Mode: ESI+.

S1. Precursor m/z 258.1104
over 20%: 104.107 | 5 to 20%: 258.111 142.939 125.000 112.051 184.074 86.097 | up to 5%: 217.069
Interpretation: Ion formula C8H21NO6P+; adduct and structure open. It comes off at 0.8 min.
Peak assignments: 258.111 C8H21NO6P+ precursor; 184.074 C5H15NO4P+ (C3H6O2 lost); 125.000 C2H6O4P+; 104.107 C5H14NO+; 86.097 C5H12N+

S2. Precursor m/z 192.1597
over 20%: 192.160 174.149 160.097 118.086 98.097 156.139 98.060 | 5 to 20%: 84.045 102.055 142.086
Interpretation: Ion C9H22NO3+, likely [M+H]+ of C9H21NO3; structure open. It comes off at 0.8 min.
Peak assignments: 192.160 C9H22NO3+ precursor; 174.149 C9H20NO2+ (H2O lost); 156.139 C9H18NO+ (2 H2O lost); 118.086 C5H12NO2+ (C4H10O lost); 102.055 C4H8NO2+ (C5H14O lost); 98.097 C6H12N+ (C3H10O3 lost); 98.060 C5H8NO+ (C4H14O2 lost); 84.045 C4H6NO+

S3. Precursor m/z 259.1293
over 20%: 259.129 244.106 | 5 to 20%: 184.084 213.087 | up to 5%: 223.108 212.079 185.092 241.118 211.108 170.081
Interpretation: Ion C11H19N2O5+, likely [M+H]+ of C11H18N2O5; structure open. It comes off at 0.9 min.
Ranked candidates for C11H18N2O5 [M+H]+: aplysiapalythine C, CN=C1CC(O)(CO)CC(NCC(=O)O)=C1OC: 0.29; COC1=C(NC=C(O)CO)CC(O)(CO)CC1=N (in silico): 0.06; other: 0.65
Peak assignments: 259.129 C11H19N2O5+ precursor; 244.106 C10H16N2O5+•; 241.118 C11H17N2O4+ (H2O lost); 223.108 C11H15N2O3+ (2 H2O lost); 213.087 C9H13N2O4+ (C2H6O lost); 212.079 C9H12N2O4+•; 211.108 C10H15N2O3+ (CH4O2 lost); 185.092 C8H13N2O3+ (C3H6O2 lost); 184.084 C8H12N2O3+•; 170.081 C8H12NO3+ (C3H7NO2 lost)

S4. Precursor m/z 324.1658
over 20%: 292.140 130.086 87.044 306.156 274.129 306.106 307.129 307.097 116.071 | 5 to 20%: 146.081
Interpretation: Ion formula C13H26NO8+; adduct and structure open. It comes off at 0.9 min.
Peak assignments: 292.140 C12H22NO7+ (CH4O lost); 274.129 C12H20NO6+ (CH6O2 lost); 146.081 C6H12NO3+; 130.086 C6H12NO2+; 116.071 C5H10NO2+; 87.044 C4H7O2+

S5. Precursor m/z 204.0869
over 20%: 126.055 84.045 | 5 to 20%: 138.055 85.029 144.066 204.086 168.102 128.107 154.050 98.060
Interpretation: Ion formula C8H14NO5+; adduct and structure open. May be an in-source fragment. It comes off at 1.0 min.
Peak assignments: 204.086 C8H14NO5+ precursor; 154.050 C7H8NO3+ (CH6O2 lost); 144.066 C6H10NO3+ (C2H4O2 lost); 138.055 C7H8NO2+ (CH6O3 lost); 126.055 C6H8NO2+ (C2H6O3 lost); 98.060 C5H8NO+; 85.029 C4H5O2+; 84.045 C4H6NO+

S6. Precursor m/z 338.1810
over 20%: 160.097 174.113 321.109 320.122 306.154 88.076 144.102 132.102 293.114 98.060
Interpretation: Ion C14H28NO8+, likely [M+H]+ of C14H27NO8; structure open. Class: Organooxygen compounds. It comes off at 1.0 min.
Peak assignments: 306.154 C13H24NO7+ (CH4O lost); 174.113 C8H16NO3+; 160.097 C7H14NO3+; 144.102 C7H14NO2+; 132.102 C6H14NO2+; 98.060 C5H8NO+; 88.076 C4H10NO+

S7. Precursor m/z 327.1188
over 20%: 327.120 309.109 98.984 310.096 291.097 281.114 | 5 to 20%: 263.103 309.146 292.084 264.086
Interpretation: Ion formula C14H19N2O7+; adduct and structure open. It comes off at 1.0 min.
Peak assignments: 327.120 C14H19N2O7+ precursor; 309.109 C14H17N2O6+ (H2O lost); 291.097 C14H15N2O5+ (2 H2O lost); 281.114 C13H17N2O5+ (CH2O2 lost); 264.086 C13H14NO5+ (CH5NO2 lost); 263.103 C13H15N2O4+ (CH2O2 + H2O lost)

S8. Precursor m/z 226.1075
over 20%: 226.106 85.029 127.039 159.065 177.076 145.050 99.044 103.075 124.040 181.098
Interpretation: Best formula C11H15NO4 as [M+H]+; not identified further. It comes off at 1.0 min.
Peak assignments: 226.106 C11H16NO4+ precursor; 159.065 C7H11O4+ (C4H5N lost); 145.050 C6H9O4+ (C5H7N lost); 127.039 C6H7O3+ (C5H9NO lost); 124.040 C6H6NO2+; 103.075 C5H11O2+; 99.044 C5H7O2+; 85.029 C4H5O2+

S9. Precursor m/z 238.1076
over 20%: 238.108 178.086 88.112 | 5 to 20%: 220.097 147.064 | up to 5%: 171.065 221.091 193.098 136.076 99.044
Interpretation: Ion formula C12H16NO4+; adduct and structure open. It comes off at 1.0 min.
Peak assignments: 238.108 C12H16NO4+ precursor; 220.097 C12H14NO3+ (H2O lost); 178.086 C10H12NO2+ (C2H4O2 lost); 171.065 C8H11O4+ (C4H5N lost); 136.076 C8H10NO+; 99.044 C5H7O2+

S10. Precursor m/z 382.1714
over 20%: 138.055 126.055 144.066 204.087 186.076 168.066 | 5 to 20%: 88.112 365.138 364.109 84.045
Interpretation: Ion C15H28NO10+, likely [M+H]+ of C15H27NO10; structure open. Class: Organooxygen compounds. It comes off at 1.0 min.
Peak assignments: 204.087 C8H14NO5+; 186.076 C8H12NO4+; 168.066 C8H10NO3+; 144.066 C6H10NO3+; 138.055 C7H8NO2+; 126.055 C6H8NO2+; 88.112 C5H14N+; 84.045 C4H6NO+

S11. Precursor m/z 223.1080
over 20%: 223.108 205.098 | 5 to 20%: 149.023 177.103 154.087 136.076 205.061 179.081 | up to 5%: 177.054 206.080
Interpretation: Ion formula C11H15N2O3+; adduct and structure open. It comes off at 1.1 min.
Peak assignments: 223.108 C11H15N2O3+ precursor; 205.098 C11H13N2O2+ (H2O lost); 179.081 C9H11N2O2+ (C2H4O lost); 177.103 C10H13N2O+ (CH2O2 lost); 177.054 C10H9O3+ (CH6N2 lost); 154.087 C8H12NO2+ (C3H3NO lost); 149.023 C8H5O3+ (C3H10N2 lost); 136.076 C8H10NO+ (C3H5NO2 lost)

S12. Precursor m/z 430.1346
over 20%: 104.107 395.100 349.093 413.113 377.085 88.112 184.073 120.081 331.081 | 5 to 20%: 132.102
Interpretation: Ion formula C18H24NO11+; adduct and structure open. It comes off at 1.2 min.
Peak assignments: 349.093 C17H17O8+ (CH7NO3 lost); 331.081 C17H15O7+ (CH9NO4 lost); 184.073 C9H12O4+•

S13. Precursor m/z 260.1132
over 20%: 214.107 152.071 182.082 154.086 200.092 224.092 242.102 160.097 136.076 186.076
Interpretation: Unknown. It comes off at 1.2 min.

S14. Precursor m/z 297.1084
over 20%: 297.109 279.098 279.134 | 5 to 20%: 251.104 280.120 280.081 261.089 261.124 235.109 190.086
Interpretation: Ion formula C13H17N2O6+; adduct and structure open. It comes off at 1.2 min.
Peak assignments: 297.109 C13H17N2O6+ precursor; 279.098 C13H15N2O5+ (H2O lost); 251.104 C12H15N2O4+ (CH2O2 lost); 190.086 C11H12NO2+

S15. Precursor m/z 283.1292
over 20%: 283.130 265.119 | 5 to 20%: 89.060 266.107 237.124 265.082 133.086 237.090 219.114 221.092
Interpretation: Ion formula C13H19N2O5+; adduct and structure open. It comes off at 1.2 min.
Peak assignments: 283.130 C13H19N2O5+ precursor; 265.119 C13H17N2O4+ (H2O lost); 237.124 C12H17N2O3+ (CH2O2 lost); 221.092 C11H13N2O3+ (C2H6O2 lost); 133.086 C6H13O3+; 89.060 C4H9O2+

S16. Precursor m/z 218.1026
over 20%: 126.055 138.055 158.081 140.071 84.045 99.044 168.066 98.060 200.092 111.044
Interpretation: Ion formula C9H16NO5+; adduct and structure open. May be an in-source fragment. It comes off at 1.2 min.
Peak assignments: 200.092 C9H14NO4+ (H2O lost); 168.066 C8H10NO3+ (CH6O2 lost); 158.081 C7H12NO3+ (C2H4O2 lost); 140.071 C7H10NO2+ (C2H6O3 lost); 138.055 C7H8NO2+ (C2H8O3 lost); 126.055 C6H8NO2+ (C3H8O3 lost); 111.044 C6H7O2+; 99.044 C5H7O2+; 98.060 C5H8NO+; 84.045 C4H6NO+

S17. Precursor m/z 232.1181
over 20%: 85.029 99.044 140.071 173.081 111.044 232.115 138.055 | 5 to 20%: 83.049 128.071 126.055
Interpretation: Ion formula C10H18NO5+; adduct and structure open. It comes off at 1.3 min.
Peak assignments: 173.081 C8H13O4+ (C2H5NO lost); 140.071 C7H10NO2+ (C3H8O3 lost); 138.055 C7H8NO2+ (C3H10O3 lost); 128.071 C6H10NO2+; 126.055 C6H8NO2+; 111.044 C6H7O2+; 99.044 C5H7O2+; 85.029 C4H5O2+; 83.049 C5H7O+

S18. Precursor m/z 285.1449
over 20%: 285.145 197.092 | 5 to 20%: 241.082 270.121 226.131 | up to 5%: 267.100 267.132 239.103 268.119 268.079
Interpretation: Ion formula C13H21N2O5+; adduct and structure open. It comes off at 1.4 min.
Peak assignments: 285.145 C13H21N2O5+ precursor; 270.121 C12H18N2O5+•; 268.119 C13H18NO5+ (NH3 lost); 241.082 C10H13N2O5+ (C3H8 lost); 239.103 C11H15N2O4+ (C2H6O lost); 226.131 C11H18N2O3+•; 197.092 C9H13N2O3+ (C4H8O2 lost)

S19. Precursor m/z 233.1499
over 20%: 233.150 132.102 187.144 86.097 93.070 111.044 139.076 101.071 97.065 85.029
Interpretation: Ion C10H21N2O4+, likely [M+H]+ of C10H20N2O4; structure open. It comes off at 1.5 min.
Peak assignments: 233.150 C10H21N2O4+ precursor; 187.144 C9H19N2O2+ (CH2O2 lost); 139.076 C8H11O2+ (C2H10N2O2 lost); 132.102 C6H14NO2+; 111.044 C6H7O2+; 101.071 C4H9N2O+; 97.065 C6H9O+; 93.070 C7H9+; 86.097 C5H12N+; 85.029 C4H5O2+

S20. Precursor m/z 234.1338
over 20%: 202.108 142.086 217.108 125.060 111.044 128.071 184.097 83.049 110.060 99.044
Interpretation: Ion formula C10H20NO5+; adduct and structure open. It comes off at 1.6 min.
Peak assignments: 217.108 C10H17O5+ (NH3 lost); 202.108 C9H16NO4+ (CH4O lost); 184.097 C9H14NO3+ (CH6O2 lost); 142.086 C7H12NO2+ (C3H8O3 lost); 128.071 C6H10NO2+; 125.060 C7H9O2+; 111.044 C6H7O2+; 110.060 C6H8NO+; 99.044 C5H7O2+; 83.049 C5H7O+

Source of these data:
Source given for the study: Ocean Environmental Samples
MS platform: Q Exactive
Method: Q Exactive
Data set: 220420 EcoHABMBARI0421 EnvMetabOrbi
Accession: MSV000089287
